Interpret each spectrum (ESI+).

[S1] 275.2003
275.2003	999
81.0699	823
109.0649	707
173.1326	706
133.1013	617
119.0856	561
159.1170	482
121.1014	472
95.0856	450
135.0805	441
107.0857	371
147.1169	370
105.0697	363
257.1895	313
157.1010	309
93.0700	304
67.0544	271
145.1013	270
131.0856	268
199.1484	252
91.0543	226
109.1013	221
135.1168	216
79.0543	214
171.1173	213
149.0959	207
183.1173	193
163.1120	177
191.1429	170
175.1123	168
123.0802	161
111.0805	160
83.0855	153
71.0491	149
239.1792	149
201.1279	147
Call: Composition C18H27O2+; not identified further. Class: Fatty Acyls. (p = 1.00). Elutes at 10.2 min.

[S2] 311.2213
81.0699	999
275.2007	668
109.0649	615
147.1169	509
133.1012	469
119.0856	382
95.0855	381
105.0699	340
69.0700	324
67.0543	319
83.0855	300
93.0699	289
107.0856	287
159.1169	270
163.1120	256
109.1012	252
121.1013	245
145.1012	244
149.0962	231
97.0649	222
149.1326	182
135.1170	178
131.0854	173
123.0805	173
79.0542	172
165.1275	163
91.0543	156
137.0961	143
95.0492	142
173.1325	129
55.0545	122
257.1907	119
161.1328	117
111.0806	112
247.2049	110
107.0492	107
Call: Main product ions: 275.2007 C18H27O2+, 147.1169 C11H15+, 133.1012 C10H13+, 119.0856 C9H11+, 109.0649 C7H9O+, 81.0699 C6H9+. Composition C18H31O4+; not identified further. (p = 1.00). Elutes at 10.2 min.

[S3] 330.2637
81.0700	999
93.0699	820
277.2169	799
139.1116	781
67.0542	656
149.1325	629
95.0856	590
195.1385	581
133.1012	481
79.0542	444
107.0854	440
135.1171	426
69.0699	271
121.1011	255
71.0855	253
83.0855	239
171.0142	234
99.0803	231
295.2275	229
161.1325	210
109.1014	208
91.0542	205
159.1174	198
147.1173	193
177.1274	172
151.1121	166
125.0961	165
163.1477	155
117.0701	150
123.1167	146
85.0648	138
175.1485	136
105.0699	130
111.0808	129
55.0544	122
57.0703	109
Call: Peaks explained: 277.2169 C18H29O2+, 139.1116 C9H15O+, 93.0699 C7H9+, 81.0700 C6H9+. Ion C18H36NO4+, likely [M+NH4]+ of C18H32O4; structure open. (p = 0.95). Elutes at 10.3 min.

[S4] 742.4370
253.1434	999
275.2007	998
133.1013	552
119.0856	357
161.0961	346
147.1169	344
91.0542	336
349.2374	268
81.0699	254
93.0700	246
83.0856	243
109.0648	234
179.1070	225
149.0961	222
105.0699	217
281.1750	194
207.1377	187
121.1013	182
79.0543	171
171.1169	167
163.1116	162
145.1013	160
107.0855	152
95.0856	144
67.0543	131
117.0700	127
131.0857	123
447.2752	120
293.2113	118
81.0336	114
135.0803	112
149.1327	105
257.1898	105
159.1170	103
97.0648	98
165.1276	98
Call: Main product ions: 275.2007 C18H27O2+, 253.1434 C14H21O4+, 161.0961 C11H13O+, 147.1169 C11H15+, 133.1013 C10H13+, 119.0856 C9H11+. Ion C38H64NO13+, likely [M+NH4]+ of C38H60O13; structure open. (p = 0.95). Elutes at 10.3 min.

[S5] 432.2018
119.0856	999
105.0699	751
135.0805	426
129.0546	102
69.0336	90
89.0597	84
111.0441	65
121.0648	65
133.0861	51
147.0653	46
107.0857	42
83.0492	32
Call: Assigned ions: 135.0805 C9H11O+, 129.0546 C6H9O3+, 119.0856 C9H11+, 105.0699 C8H9+. Level 4: C23H30NO7+. Elutes at 10.3 min.

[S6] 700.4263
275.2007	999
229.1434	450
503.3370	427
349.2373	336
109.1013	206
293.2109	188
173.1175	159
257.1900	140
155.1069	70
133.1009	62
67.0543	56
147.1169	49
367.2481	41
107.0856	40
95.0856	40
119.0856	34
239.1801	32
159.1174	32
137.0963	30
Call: Main product ions: 503.3370 C30H47O6+, 349.2373 C21H33O4+, 275.2007 C18H27O2+, 229.1434 C12H21O4+. Ion C36H62NO12+, likely [M+NH4]+ of C36H58O12; structure open. (p = 0.93). Elutes at 10.4 min.

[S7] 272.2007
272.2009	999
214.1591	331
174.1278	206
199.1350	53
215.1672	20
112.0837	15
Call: Peaks explained: 214.1591 C15H20N+, 174.1278 C12H16N+. Tentative composition C18H26NO+. (p = 0.84). Elutes at 10.4 min.

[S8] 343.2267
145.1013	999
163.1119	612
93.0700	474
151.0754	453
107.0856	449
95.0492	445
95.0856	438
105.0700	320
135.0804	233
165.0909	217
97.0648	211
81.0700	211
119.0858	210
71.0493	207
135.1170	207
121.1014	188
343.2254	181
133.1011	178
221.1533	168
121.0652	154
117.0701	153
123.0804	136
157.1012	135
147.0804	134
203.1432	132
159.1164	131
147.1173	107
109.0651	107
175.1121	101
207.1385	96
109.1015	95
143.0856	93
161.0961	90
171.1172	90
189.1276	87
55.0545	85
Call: Assigned ions: 163.1119 C11H15O+, 151.0754 C9H11O2+, 145.1013 C11H13+, 107.0856 C8H11+, 95.0492 C6H7O+, 93.0700 C7H9+. Composition C22H31O3+; not identified further. (p = 1.00). Elutes at 10.4 min.

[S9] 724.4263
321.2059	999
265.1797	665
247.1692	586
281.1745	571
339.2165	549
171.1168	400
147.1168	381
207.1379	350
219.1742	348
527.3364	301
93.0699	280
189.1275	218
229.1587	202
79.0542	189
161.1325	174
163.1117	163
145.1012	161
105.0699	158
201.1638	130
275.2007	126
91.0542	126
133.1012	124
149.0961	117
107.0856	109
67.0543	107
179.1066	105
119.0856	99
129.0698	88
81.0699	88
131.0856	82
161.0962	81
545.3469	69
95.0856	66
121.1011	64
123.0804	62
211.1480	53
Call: Fragment formulas: 339.2165 C19H31O5+, 321.2059 C19H29O4+, 281.1745 C16H25O4+, 265.1797 C16H25O3+, 247.1692 C16H23O2+, 171.1168 C13H15+. Ion C38H62NO12+, likely [M+NH4]+ of C38H58O12; structure open. (p = 0.93). Elutes at 10.4 min.

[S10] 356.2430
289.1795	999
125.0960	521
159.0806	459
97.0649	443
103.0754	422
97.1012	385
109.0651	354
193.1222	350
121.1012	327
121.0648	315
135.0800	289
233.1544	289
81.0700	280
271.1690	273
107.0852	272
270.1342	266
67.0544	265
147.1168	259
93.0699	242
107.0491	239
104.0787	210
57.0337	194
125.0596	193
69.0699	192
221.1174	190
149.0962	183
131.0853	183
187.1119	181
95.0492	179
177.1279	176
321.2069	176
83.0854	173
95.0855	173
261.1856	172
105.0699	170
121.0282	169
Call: Fragments: 289.1795 C18H25O3+, 159.0806 C11H11O+, 125.0960 C8H13O+, 97.0649 C6H9O+. Composition C19H34NO5+; not identified further. (p = 0.99). Elutes at 10.4 min.

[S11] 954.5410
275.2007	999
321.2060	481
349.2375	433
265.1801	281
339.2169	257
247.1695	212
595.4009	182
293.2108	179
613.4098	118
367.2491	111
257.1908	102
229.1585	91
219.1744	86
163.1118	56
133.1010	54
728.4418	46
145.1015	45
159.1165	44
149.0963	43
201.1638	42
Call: Assigned ions: 349.2375 C21H33O4+, 321.2060 C19H29O4+, 275.2007 C18H27O2+, 265.1801 C16H25O3+. Ion C49H80NO17+, likely [M+NH4]+ of C49H76O17; structure open. (p = 0.99). Elutes at 10.4 min.
Candidates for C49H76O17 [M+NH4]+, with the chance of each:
  0.43 arabidopside C, CCC=CCC1C(=O)C=CC1CCCCCCCC(=O)OCC(COC1OC(COC2OC(CO)C(O)C(O)C2O)C(O)C(O)C1O)OC(=O)CCCCCC1C=CC(=O)C1CC=CCC
  0.13 CCC=CCC1C(=O)C=CC1CCCCCCCC(=O)OC(COC(=O)CCCCCC1C=CC(=O)C1CC=CCC)COC1OC(COC2OC(CO)C(O)C(O)C2O)C(O)C(O)C1O
  0.44 other

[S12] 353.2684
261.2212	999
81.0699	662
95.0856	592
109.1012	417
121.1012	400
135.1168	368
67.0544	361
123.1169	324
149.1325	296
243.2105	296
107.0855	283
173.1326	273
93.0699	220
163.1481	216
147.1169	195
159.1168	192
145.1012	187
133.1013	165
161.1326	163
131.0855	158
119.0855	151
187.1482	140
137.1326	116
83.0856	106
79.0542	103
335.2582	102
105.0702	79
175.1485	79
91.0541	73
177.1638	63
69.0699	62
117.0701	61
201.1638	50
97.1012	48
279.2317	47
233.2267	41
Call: Assigned ions: 261.2212 C18H29O+, 95.0856 C7H11+, 81.0699 C6H9+. Lipid MG 18:3 (C21H36O4, [M+H]+); chains and positions are not fixed. (p = 0.93). Elutes at 10.5 min.

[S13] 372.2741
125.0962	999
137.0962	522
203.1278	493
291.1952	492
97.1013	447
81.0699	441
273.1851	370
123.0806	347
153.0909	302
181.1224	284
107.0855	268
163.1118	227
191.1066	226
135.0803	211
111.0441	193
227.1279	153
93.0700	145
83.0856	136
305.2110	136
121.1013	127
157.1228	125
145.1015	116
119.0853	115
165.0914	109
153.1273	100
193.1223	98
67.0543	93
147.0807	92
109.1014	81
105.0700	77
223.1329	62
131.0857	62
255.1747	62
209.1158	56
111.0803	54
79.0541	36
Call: Assigned ions: 291.1952 C18H27O3+, 203.1278 C10H19O4+, 137.0962 C9H13O+, 125.0962 C8H13O+, 97.1013 C7H13+, 81.0699 C6H9+. Composition C20H38NO5+; not identified further. (p = 1.00). Elutes at 10.5 min.

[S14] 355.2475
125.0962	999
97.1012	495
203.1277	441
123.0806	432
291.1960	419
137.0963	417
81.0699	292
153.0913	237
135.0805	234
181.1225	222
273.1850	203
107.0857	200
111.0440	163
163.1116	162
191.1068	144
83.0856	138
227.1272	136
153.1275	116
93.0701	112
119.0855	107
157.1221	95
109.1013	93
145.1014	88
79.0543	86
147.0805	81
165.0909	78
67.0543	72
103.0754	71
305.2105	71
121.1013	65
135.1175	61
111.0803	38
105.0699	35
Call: Assigned ions: 203.1277 C10H19O4+, 125.0962 C8H13O+, 123.0806 C8H11O+, 97.1012 C7H13+. Ion C20H35O5+, likely [M+H]+ of C20H34O5; structure open. (p = 0.91). Elutes at 10.5 min.

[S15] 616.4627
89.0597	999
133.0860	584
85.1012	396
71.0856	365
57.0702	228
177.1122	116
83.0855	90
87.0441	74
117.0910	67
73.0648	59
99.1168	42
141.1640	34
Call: Peaks explained: 177.1122 C8H17O4+, 133.0860 C6H13O3+, 89.0597 C4H9O2+, 85.1012 C6H13+, 71.0856 C5H11+, 57.0702 C4H9+. Ion C30H66NO11+, likely [M+NH4]+ of C30H62O11; structure open. Class: Organooxygen compounds. (p = 0.99). Elutes at 10.6 min.
Candidates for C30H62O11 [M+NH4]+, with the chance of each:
  0.46 CCCCCCCCCCOCCOCCOCCOCCOCCOCCOCCOCCOCCOCCO
  0.54 other

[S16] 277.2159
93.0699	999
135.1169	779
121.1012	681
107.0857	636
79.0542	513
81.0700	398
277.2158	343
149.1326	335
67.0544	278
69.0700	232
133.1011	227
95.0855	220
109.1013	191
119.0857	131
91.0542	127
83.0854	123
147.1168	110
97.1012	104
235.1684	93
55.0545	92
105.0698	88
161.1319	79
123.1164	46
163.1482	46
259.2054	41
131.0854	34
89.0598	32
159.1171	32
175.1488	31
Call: Main product ions: 135.1169 C10H15+, 93.0699 C7H9+. Composition C18H29O2+; not identified further. Class: Fatty Acyls. (p = 1.00). Elutes at 10.6 min.

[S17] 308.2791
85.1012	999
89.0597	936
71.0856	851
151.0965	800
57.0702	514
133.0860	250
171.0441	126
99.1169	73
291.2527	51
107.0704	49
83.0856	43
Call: Fragment formulas: 151.0965 C6H15O4+, 85.1012 C6H13+, 71.0856 C5H11+. Ion C16H38NO4+, likely [M+NH4]+ of C16H34O4; structure open. Class: Organooxygen compounds. (p = 0.96). Elutes at 10.6 min.
Candidates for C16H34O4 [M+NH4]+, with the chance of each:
  0.49 2-[2-(2-decoxyethoxy)ethoxy]ethanol, CCCCCCCCCCOCCOCCOCCO
  0.14 2-[2-[2-(8-methylnonoxy)ethoxy]ethoxy]ethanol, CC(C)CCCCCCCOCCOCCOCCO
  0.06 2-[2-[2-(3-methylnonoxy)ethoxy]ethoxy]ethanol, CCCCCCC(C)CCOCCOCCOCCO
  0.04 2-[2-[2-(7-methylnonoxy)ethoxy]ethoxy]ethanol, CCC(C)CCCCCCOCCOCCOCCO
  0.27 other

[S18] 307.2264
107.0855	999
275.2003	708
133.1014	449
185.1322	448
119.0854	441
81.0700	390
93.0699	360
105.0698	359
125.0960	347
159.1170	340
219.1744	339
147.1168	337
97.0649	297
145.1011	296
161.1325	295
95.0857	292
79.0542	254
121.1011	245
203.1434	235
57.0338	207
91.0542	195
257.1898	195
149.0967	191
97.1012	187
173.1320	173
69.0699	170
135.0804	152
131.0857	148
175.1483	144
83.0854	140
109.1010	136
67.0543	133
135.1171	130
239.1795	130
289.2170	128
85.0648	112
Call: Fragment formulas: 275.2003 C18H27O2+, 133.1014 C10H13+, 119.0854 C9H11+, 107.0855 C8H11+. Composition C19H31O3+; not identified further. (p = 1.00). Elutes at 10.6 min.

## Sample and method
Organism or sample type: Arabidopsis thaliana
Instrument: Q Exactive
This injection: genotype: tt4-2 mutant
Data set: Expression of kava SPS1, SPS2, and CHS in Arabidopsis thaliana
